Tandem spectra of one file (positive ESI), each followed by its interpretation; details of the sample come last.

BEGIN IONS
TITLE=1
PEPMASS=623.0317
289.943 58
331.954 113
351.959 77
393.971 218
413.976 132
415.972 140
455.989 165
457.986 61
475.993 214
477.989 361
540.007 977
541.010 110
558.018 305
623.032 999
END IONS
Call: No confident match or formula. tR 232 s.

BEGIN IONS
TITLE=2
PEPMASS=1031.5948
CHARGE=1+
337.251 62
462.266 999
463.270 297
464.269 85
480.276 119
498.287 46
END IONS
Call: The ion is C52H91N2O14S2+. Class: Steroids and steroid derivatives. Estimated probability 1.00. tR 233 s.
Possible structures for C26H45NO7S [2M+H]+ (probability): 0.30 Taurocholic acid, CC(CCC(=O)NCCS(=O)(=O)O)C1CCC2C3C(O)CC4CC(O)CCC4(C)C3CC(O)C12C; 0.03 CC1CC(O)CC2CC(O)C3C(CC(O)C4(C)C(C(C)CCC(=O)NCCS(=O)(=O)O)CCC34)C12; 0.67 none of these

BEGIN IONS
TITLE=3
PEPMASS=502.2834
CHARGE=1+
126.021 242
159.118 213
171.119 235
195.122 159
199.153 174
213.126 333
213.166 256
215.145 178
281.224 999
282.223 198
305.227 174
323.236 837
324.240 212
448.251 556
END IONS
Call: C25H43NO7S, [M+H]+: CC(CC(=O)NCCS(=O)(=O)O)C1CCC2C3C(O)CC4CC(O)CCC4(C)C3CC(O)C12C or an isomer (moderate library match). tR 238 s.
Annotated peaks: 126.021 = C2H8NO3S+; 159.118 = C12H15+; 171.119 = C10H19S+; 213.126 = C15H17O+; 213.166 = C13H25S+; 215.145 = C12H23OS+; 282.223 = C17H32NS+; 323.236 = C23H31O+ (loss of C2H13NO6S); 448.251 = C25H38NO4S+ (loss of 3 H2O)

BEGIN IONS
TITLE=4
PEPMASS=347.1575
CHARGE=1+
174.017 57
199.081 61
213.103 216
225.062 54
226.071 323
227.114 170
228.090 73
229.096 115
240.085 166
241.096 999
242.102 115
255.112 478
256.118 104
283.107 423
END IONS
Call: Ion C18H23N2O5+, likely [M+H]+ of C18H22N2O5; structure open. Estimated probability 0.92. tR 250 s.
Annotated peaks: 213.103 = C13H13N2O+ (loss of C5H10O4); 226.071 = C10H12NO5+ (loss of C8H11N); 229.096 = C13H13N2O2+ (loss of C5H10O3); 240.085 = C11H14NO5+ (loss of C7H9N); 241.096 = C14H13N2O2+ (loss of C4H10O3); 255.112 = C15H15N2O2+ (loss of C3H8O3); 283.107 = C16H15N2O3+ (loss of C2H8O2)

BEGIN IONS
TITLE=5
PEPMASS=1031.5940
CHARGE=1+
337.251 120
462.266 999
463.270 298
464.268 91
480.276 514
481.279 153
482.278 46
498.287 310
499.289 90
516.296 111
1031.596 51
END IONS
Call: The ion is C52H91N2O14S2+. Class: Steroids and steroid derivatives. Estimated probability 1.00. tR 254 s.

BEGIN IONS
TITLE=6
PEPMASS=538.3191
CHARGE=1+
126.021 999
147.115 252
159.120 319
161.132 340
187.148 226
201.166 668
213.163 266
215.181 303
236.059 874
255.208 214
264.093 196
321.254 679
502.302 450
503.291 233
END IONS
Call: The ion is C29H48NO6S+. Class: Steroids and steroid derivatives. Estimated probability 0.99. tR 298 s.
Annotated peaks: 126.021 = C2H8NO3S+; 159.120 = C9H19S+; 161.132 = C12H17+; 187.148 = C14H19+; 201.166 = C12H25S+; 213.163 = C16H21+; 236.059 = C8H14NO5S+; 255.208 = C19H27+; 321.254 = C24H33+; 502.302 = C29H44NO4S+ (loss of 2 H2O)

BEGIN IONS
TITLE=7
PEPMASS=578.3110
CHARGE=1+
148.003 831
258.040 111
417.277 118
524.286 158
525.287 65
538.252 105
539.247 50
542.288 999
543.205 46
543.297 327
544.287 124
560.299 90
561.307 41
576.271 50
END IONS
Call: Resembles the [M+Na]+ spectrum of Taurodeoxycholic acid (CC(CCC(=O)NCCS(=O)(=O)O)C1CCC2C3CCC4CC(O)CCC4(C)C3CC(O)C12C, m/z 522.2860); the precursor differs by +C3H4O. That gives C29H49NO7S ([M+Na]+). The scaffold is a hypothesis. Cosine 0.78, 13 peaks. tR 304 s.
Annotated peaks: 560.299 = C29H47NNaO6S+ (loss of H2O)

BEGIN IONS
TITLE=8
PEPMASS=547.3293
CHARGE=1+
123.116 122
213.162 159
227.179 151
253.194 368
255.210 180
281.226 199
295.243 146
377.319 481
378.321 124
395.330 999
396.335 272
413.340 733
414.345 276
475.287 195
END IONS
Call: Level 3: related to the [M+H]+ ion of a known compound, CC(CCCC(C)(O)COS(=O)(=O)O)C1CCC2C3C(O)CC4CC(O)CCC4(C)C3CC(O)C12C, with +CH2 (+14.0157 Da). Ion C28H51O8S+, neutral C28H50O8S. Suggests one more CH2 (methylated form or homolog). The scaffold is a hypothesis. tR 310 s.
Annotated peaks: 123.116 = C9H15+; 213.162 = C16H21+; 227.179 = C17H23+; 253.194 = C19H25+; 255.210 = C19H27+; 281.226 = C21H29+; 395.330 = C25H47OS+ (loss of C3H4O7); 413.340 = C25H49O2S+ (loss of C3H2O6); 475.287 = C28H43O4S+ (loss of H8O4)

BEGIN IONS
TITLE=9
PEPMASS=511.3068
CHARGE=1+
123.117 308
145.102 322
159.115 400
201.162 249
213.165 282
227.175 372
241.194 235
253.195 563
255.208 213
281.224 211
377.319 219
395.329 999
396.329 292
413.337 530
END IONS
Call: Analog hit: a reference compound | CC(CCCC(C)(O)COS(=O)(=O)O)C1CCC2C3C(O)CC4CC(O)CCC4(C)C3CC(O)C12C | [M+H-2H2O]+ | delta +14.0157 | +CH2. That gives C28H47O6S+. Most simply one more CH2 (methylated form or homolog), position undetermined. The link is tentative. tR 311 s.
Annotated peaks: 123.117 = C9H15+; 145.102 = C11H13+; 201.162 = C15H21+; 241.194 = C18H25+; 253.195 = C19H25+; 255.208 = C19H27+; 281.224 = C21H29+; 377.319 = C25H45S+ (loss of C3H2O6); 413.337 = C28H45O2+ (loss of H2O4S)

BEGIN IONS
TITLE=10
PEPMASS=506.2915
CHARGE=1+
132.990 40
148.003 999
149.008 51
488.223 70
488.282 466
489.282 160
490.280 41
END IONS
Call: C26H45NO5S, [M+Na]+: Taurolithocholic acid or an isomer (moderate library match). CC(CCC(=O)NCCS(=O)(=O)O)C1CCC2C3CCC4CC(O)CCC4(C)C3CCC12C Alternative with the same formula: CC(CCC(=O)NCCS(=O)(=O)O)C1CCC2C3CCC4CCCCC4(C)C3CC(O)C12C. Belongs to Lipids and lipid-like molecules > Steroids and steroid derivatives. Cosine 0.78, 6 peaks. tR 320 s.
Annotated peaks: 488.282 = C26H43NNaO4S+ (loss of H2O)

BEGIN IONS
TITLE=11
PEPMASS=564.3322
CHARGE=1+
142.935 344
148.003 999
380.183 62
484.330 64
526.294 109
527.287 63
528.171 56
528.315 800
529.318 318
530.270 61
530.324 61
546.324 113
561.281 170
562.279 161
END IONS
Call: Ion C29H51NNaO6S+, likely [M+Na]+ of C29H51NO6S; structure open. Class: Steroids and steroid derivatives. Estimated probability 0.94. tR 327 s.
Annotated peaks: 380.183 = C18H31NNaO4S+ (loss of C11H20O2); 546.324 = C29H49NNaO5S+ (loss of H2O)
Possible structures for C29H51NO6S [M+Na]+ (probability): 0.10 3alpha,7alpha-dihydroxy-5beta-cholestan-26-oyl taurine, CC(CCCC(C)C1CCC2C3C(O)CC4CC(O)CCC4(C)C3CCC12C)C(=O)NCCS(=O)(=O)O; 0.03 CC(C)OC1CCC2(C)C(C1)CC(O)C1C2CCC2(C)C(C(C)CCC(=O)NCCS(=O)(=O)O)CCC12; 0.87 none of these

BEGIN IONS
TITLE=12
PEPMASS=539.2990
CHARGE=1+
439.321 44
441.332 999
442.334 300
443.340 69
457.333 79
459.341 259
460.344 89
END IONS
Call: Ion C27H48NaO7S+, likely [M+Na]+ of C27H48O7S; structure open. Class: Steroids and steroid derivatives. Estimated probability 0.98. tR 329 s.
Annotated peaks: 441.332 = C27H46NaO3+ (loss of H2O4S); 459.341 = C27H48NaO4+ (loss of SO3)

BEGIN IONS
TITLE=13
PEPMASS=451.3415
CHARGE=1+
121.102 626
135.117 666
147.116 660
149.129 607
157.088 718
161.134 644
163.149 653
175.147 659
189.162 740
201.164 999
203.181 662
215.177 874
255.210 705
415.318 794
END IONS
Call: Level 2: C27H46O5 | [M+H]+ | CC(CCC(O)C(C)C(=O)O)C1CCC2C3C(O)CC4CC(O)CCC4(C)C3CCC12C. tR 339 s.
Annotated peaks: 121.102 = C9H13+; 135.117 = C10H15+; 147.116 = C11H15+; 163.149 = C12H19+; 175.147 = C13H19+; 189.162 = C14H21+; 201.164 = C15H21+; 203.181 = C15H23+; 215.177 = C16H23+; 415.318 = C27H43O3+ (loss of 2 H2O)

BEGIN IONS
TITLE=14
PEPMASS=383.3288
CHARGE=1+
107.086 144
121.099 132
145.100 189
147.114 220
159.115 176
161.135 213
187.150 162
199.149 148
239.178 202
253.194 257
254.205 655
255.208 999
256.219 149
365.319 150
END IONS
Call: The ion is C27H43O+. Class: Steroids and steroid derivatives. Estimated probability 1.00. tR 358 s.
Annotated peaks: 107.086 = C8H11+; 145.100 = C11H13+; 159.115 = C12H15+; 199.149 = C15H19+ (loss of C12H24O); 239.178 = C18H23+ (loss of C9H20O); 253.194 = C19H25+ (loss of C8H18O); 255.208 = C19H27+ (loss of C8H16O); 365.319 = C27H41+ (loss of H2O)

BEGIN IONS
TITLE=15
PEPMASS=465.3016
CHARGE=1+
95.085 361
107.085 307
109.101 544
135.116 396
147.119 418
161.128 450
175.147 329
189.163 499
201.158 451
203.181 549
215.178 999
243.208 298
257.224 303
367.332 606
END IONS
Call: Level 3: related to the [M+H-2H2O]+ ion of 5beta-Cholestane-3alpha,7alpha,26-triol, CC(CO)CCCC(C)C1CCC2C3C(O)CC4CC(O)CCC4(C)C3CCC12C, with +O3S (+79.9568 Da). That gives C27H45O4S+. The link is tentative. tR 367 s.
Annotated peaks: 95.085 = C7H11+; 107.085 = C8H11+; 109.101 = C8H13+; 135.116 = C10H15+; 147.119 = C8H19S+; 175.147 = C13H19+; 189.163 = C14H21+; 203.181 = C12H27S+; 215.178 = C16H23+; 257.224 = C19H29+

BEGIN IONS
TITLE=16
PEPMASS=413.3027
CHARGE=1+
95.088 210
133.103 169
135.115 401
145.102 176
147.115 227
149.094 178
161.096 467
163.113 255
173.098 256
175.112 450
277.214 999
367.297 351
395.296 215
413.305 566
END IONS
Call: The ion is C27H41O3+. Class: Steroids and steroid derivatives. Estimated probability 1.00. tR 423 s.
Annotated peaks: 145.102 = C11H13+; 161.096 = C11H13O+; 163.113 = C11H15O+; 175.112 = C12H15O+; 277.214 = C18H29O2+ (loss of C9H12O); 367.297 = C26H39O+ (loss of CH2O2); 395.296 = C27H39O2+ (loss of H2O); 413.305 = C27H41O3+ (precursor)
Possible structures (probability): 0.13 CC(CCCC(C)C1CCC2C3C=CC4=CC(=O)CCC4(C)C3CCC12C)C(=O)O as [M+H]+ (in silico); 0.12 3beta-hydroxycholest-5-en-7-one-26-oate, CC(CCCC(C)C1CCC2C3C(=O)C=C4CC(O)CCC4(C)C3CCC12C)C(=O)O as [M+H-H2O]+; 0.75 none of these

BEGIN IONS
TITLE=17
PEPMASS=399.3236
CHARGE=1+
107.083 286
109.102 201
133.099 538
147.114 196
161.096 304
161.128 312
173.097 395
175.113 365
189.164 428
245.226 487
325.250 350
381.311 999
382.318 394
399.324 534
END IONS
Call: The ion is C27H43O2+. Class: Steroids and steroid derivatives. Estimated probability 1.00. tR 436 s.
Annotated peaks: 109.102 = C8H13+; 161.096 = C11H13O+; 173.097 = C12H13O+; 175.113 = C12H15O+; 189.164 = C14H21+; 245.226 = C18H29+ (loss of C9H14O2); 325.250 = C23H33O+ (loss of C4H10O); 381.311 = C27H41O+ (loss of H2O); 399.324 = C27H43O2+ (precursor)
Possible structures (probability): 0.29 CC(CCCC(C)(C)O)C1CCC2C3CC=C4CC(=O)C=CC4(C)C3CCC12C as [M+H]+; 0.11 CC(C)C(O)CCC(C)C1CCC2C3C=CC4=CC(=O)CCC4(C)C3CCC12C as [M+H]+; 0.06 9,10-seco-5,7,10(19),22-cholestatetraene-1,3-diol, C=C1C(=CC=C2CCCC3(C)C2CCC3C(C)C=CCC(C)C)CC(O)CC1O as [M+H]+; 0.03 C=C(C)CCCC(C)C1CCC2C3C(O)CC4=CC(=O)CCC4(C)C3CCC12C as [M+H]+; 0.03 7alpha,24-dihydroxycholest-4-en-3-one, CC(C)C(O)CCC(C)C1CCC2C3C(O)CC4=CC(=O)CCC4(C)C3CCC12C as [M+H-H2O]+; 0.48 none of these

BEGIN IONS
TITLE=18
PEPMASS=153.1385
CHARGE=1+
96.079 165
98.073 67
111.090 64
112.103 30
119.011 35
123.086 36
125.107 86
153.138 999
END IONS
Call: The ion is C9H17N2+. Class: Azepanes. Estimated probability 1.00. tR 520 s.
Annotated peaks: 96.079 = C6H10N+ (loss of C3H7N); 111.090 = C6H11N2+ (loss of C3H6); 125.107 = C7H13N2+ (loss of C2H4); 153.138 = C9H17N2+ (precursor)

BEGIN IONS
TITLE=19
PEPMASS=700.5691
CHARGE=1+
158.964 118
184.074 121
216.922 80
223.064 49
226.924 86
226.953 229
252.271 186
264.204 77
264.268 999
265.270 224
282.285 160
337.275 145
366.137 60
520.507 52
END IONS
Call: Lipid: HexCer 18:1;O2/16:0 (C40H77NO8, [M+H]+). tR 523 s.
Annotated peaks: 252.271 = C17H34N+; 264.268 = C18H34N+; 337.275 = C21H37O3+; 520.507 = C34H66NO2+ (loss of C6H12O6)

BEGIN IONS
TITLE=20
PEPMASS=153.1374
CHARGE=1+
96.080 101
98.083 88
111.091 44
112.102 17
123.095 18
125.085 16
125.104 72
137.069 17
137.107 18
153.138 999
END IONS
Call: The ion is C9H17N2+. Class: Azepanes. Estimated probability 1.00. tR 616 s.
Annotated peaks: 96.080 = C6H10N+ (loss of C3H7N); 111.091 = C6H11N2+ (loss of C3H6); 137.107 = C8H13N2+ (loss of CH4); 153.138 = C9H17N2+ (precursor)

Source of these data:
Source given for the study: animalia
Mass spectrometer: maXis
Preparation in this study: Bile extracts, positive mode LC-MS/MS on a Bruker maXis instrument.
Material: bile
Method: positive mode LC-MS/MS, maXis
Title: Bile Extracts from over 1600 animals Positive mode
